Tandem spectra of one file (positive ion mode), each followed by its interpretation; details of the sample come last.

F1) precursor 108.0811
large (>10%): 65.0383 [C5H5+ loss of C2H5N]	67.0539 [C5H7+ loss of C2H3N]	108.0804 [C7H10N+ precursor]
small (<10%): 79.0538 [C6H7+ loss of CH3N]	85.8741	92.0492 [C6H6N+ loss of CH4]	93.0571 [C6H7N+•]
Interpretation: Ion formula C7H10N+; adduct and structure open. Confidence 1.00. tR 17.7 min.

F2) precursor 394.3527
large (>10%): 89.0593	133.0856	195.1221 [C8H19O5+ loss of C13H29N]
small (<10%): 71.0852	87.0443	107.0698 [C4H11O3+]	151.0959 [C6H15O4+]	177.1118	223.7775	311.6833
Interpretation: Likely formula C21H44O5 ([M+NH4]+, ion C21H48NO5+). Class: Organooxygen compounds. Confidence 0.96. tR 17.3 min.
Candidates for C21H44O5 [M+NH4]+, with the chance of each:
- 2-[2-[2-(2-tridecoxyethoxy)ethoxy]ethoxy]ethanol, CCCCCCCCCCCCCOCCOCCOCCOCCO, p=0.13
- 2-[2-[2-(2-tridecan-7-yloxyethoxy)ethoxy]ethoxy]ethanol, CCCCCCC(CCCCCC)OCCOCCOCCOCCO, p=0.06
- CCCCCCCCCCCC(C)OCCOCCOCCOCCO (in silico), p=0.04
- not listed, p=0.77

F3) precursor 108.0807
large (>10%): 65.0383 [C5H5+ loss of C2H5N]	67.0539 [C5H7+ loss of C2H3N]	108.0804 [C7H10N+ precursor]
small (<10%): 51.0618	80.0492 [C5H6N+ loss of C2H4]	91.0547	92.0491 [C6H6N+ loss of CH4]	93.0568 [C6H7N+•]
Interpretation: Ion formula C7H10N+; adduct and structure open. Confidence 1.00. tR 15.7 min.

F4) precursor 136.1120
large (>10%): 67.0540 [C5H7+ loss of C4H7N]	121.0883 [C8H11N+•]	136.1118 [C9H14N+ precursor]
small (<10%): 55.0541 [C4H7+ loss of C5H7N]	79.0538	91.0540 [C7H7+ loss of C2H7N]	93.0698 [C7H9+ loss of C2H5N]	94.0647 [C6H8N+ loss of C3H6]	95.0855 [C7H11+ loss of C2H3N]	109.0758	120.0808 [C8H10N+ loss of CH4]
Interpretation: Ion formula C9H14N+; adduct and structure open. Confidence 1.00. tR 17.0 min.

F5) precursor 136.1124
large (>10%): 67.0539 [C5H7+ loss of C4H7N]	121.0882 [C8H11N+•]	136.1118 [C9H14N+ precursor]
small (<10%): 55.0541	93.0700	94.0649	106.0654	109.0760	120.0807 [C8H10N+ loss of CH4]	134.0956
Interpretation: Ion formula C9H14N+; adduct and structure open. Confidence 1.00. tR 16.9 min.

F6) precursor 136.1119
large (>10%): 67.0539 [C5H7+ loss of C4H7N]	121.0882 [C8H11N+•]	136.1118 [C9H14N+ precursor]
small (<10%): 55.0541 [C4H7+ loss of C5H7N]	91.0537	93.0695 [C7H9+ loss of C2H5N]	95.0853	97.9534	106.0642	107.9971	108.0804	109.0101	109.0761	120.0803 [C8H10N+ loss of CH4]
Interpretation: Ion formula C9H14N+; adduct and structure open. Confidence 1.00. tR 17.5 min.

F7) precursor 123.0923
large (>10%): 82.0648 [C5H8N+ loss of C2H3N]	123.0912 [C7H11N2+ precursor]
small (<10%): 53.0384 [C4H5+ loss of C3H6N2]	54.0338 [C3H4N+ loss of C4H7N]	55.0540 [C4H7+ loss of C3H4N2]	65.0383	67.0413	67.0539	79.0539	80.0490 [C5H6N+ loss of C2H5N]	80.0572	81.0696	108.0675	108.0760
Interpretation: Level 3: C7H10N2 | [M+H]+ | 2,3,5-Trimethylpyrazine or isomer | Cc1cnc(C)c(C)n1. tR 15.4 min.

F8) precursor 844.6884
large (>10%): 95.0853 [C7H11+]	245.2266 [C18H29+]	262.2530 [C18H32N+]	263.2370 [C18H31O+]	280.2641	298.2746 [C18H36NO2+]	646.6144 [C42H80NO3+ loss of C6H14O7]	664.6245 [C42H82NO4+ loss of C6H12O6]
small (<10%): 109.1010 [C8H13+]	119.0854 [C9H11+]	121.1011 [C9H13+]	133.1009 [C10H13+]	250.2525 [C17H32N+]	384.3845
Interpretation: Likely formula C48H93NO10 ([M+H]+, ion C48H94NO10+). Confidence 0.92. tR 16.8 min.

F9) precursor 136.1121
large (>10%): 67.0539 [C5H7+ loss of C4H7N]	121.0883 [C8H11N+•]	136.1118 [C9H14N+ precursor]
small (<10%): 53.0385 [C4H5+ loss of C5H9N]	55.0540 [C4H7+ loss of C5H7N]	65.0386	91.0540 [C7H7+ loss of C2H7N]	93.0696 [C7H9+ loss of C2H5N]	95.0485	95.0851 [C7H11+ loss of C2H3N]	106.0652	107.0724	108.0802	120.0806 [C8H10N+ loss of CH4]
Interpretation: Ion formula C9H14N+; adduct and structure open. Confidence 1.00. tR 18.2 min.

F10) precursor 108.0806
large (>10%): 65.0383 [C5H5+ loss of C2H5N]	67.0539 [C5H7+ loss of C2H3N]	108.0804 [C7H10N+ precursor]
small (<10%): 80.0492 [C5H6N+ loss of C2H4]	87.9011	92.0491 [C6H6N+ loss of CH4]	93.0569 [C6H7N+•]
Interpretation: Ion formula C7H10N+; adduct and structure open. Class: Pyridines and derivatives. Confidence 1.00. tR 17.5 min.

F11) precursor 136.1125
large (>10%): 67.0539 [C5H7+ loss of C4H7N]	121.0883 [C8H11N+•]	136.1118 [C9H14N+ precursor]
small (<10%): 55.0540 [C4H7+ loss of C5H7N]	91.0537	93.0573	93.0694 [C7H9+ loss of C2H5N]	94.0649	95.0493	95.0854	106.0647	108.0804	120.0805 [C8H10N+ loss of CH4]	134.0958
Interpretation: Ion formula C9H14N+; adduct and structure open. Confidence 1.00. tR 18.2 min.

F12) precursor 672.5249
large (>10%): 87.0437 [C4H7O2+]	89.0593 [C4H9O2+]	133.0856 [C6H13O3+]
small (<10%): 131.0700	177.1123 [C8H17O4+]	283.2635	311.2935
Interpretation: Likely formula C34H70O11 ([M+NH4]+, ion C34H74NO11+). Confidence 0.91. tR 16.1 min.
Candidates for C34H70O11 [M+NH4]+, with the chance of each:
- CCCCCCCCCCCCCCOCCOCCOCCOCCOCCOCCOCCOCCOCCOCCO, p=0.28
- CCCCCCCCCCCCC(C)OCCOCCOCCOCCOCCOCCOCCOCCOCCOCCO (in silico), p=0.05
- not listed, p=0.67

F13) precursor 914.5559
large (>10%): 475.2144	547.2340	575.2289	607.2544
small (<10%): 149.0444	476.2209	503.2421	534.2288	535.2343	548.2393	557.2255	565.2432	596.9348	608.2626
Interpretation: Unassigned. tR 17.6 min.

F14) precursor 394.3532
large (>10%): 89.0594	133.0857	195.1225 [C8H19O5+ loss of C13H29N]
small (<10%): 71.0854	85.1011	87.0439	107.0698	151.0963 [C6H15O4+]	177.1118	183.1745
Interpretation: Likely formula C21H44O5 ([M+NH4]+, ion C21H48NO5+). Confidence 0.96. tR 16.9 min.
Candidates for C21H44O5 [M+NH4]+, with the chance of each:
- 2-[2-[2-(2-tridecoxyethoxy)ethoxy]ethoxy]ethanol, CCCCCCCCCCCCCOCCOCCOCCOCCO, p=0.13
- 2-[2-[2-(2-tridecan-7-yloxyethoxy)ethoxy]ethoxy]ethanol, CCCCCCC(CCCCCC)OCCOCCOCCOCCO, p=0.06
- CCCCCCCCCCCC(C)OCCOCCOCCOCCO (in silico), p=0.04
- not listed, p=0.77

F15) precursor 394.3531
large (>10%): 89.0593	133.0856	195.1225 [C8H19O5+ loss of C13H29N]
small (<10%): 87.0437	107.0704	151.0963 [C6H15O4+]	157.1973	177.1118	381.0156
Interpretation: Likely formula C21H44O5 ([M+NH4]+, ion C21H48NO5+). Confidence 0.96. tR 18.0 min.
Candidates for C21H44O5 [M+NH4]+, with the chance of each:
- 2-[2-[2-(2-tridecoxyethoxy)ethoxy]ethoxy]ethanol, CCCCCCCCCCCCCOCCOCCOCCOCCO, p=0.13
- 2-[2-[2-(2-tridecan-7-yloxyethoxy)ethoxy]ethoxy]ethanol, CCCCCCC(CCCCCC)OCCOCCOCCOCCO, p=0.06
- CCCCCCCCCCCC(C)OCCOCCOCCOCCO (in silico), p=0.04
- not listed, p=0.77

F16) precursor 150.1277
large (>10%): 121.0884 [C8H11N+•]	135.1041 [C9H13N+•]	150.1277 [C10H16N+ precursor]
small (<10%): 55.0453	91.0529	93.0587	134.0961 [C9H12N+ loss of CH4]
Interpretation: Ion formula C10H16N+; adduct and structure open. Confidence 1.00. tR 17.2 min.

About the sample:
Run type: blank
Method: Orbitrap ID-X, LC-MS/MS
Project: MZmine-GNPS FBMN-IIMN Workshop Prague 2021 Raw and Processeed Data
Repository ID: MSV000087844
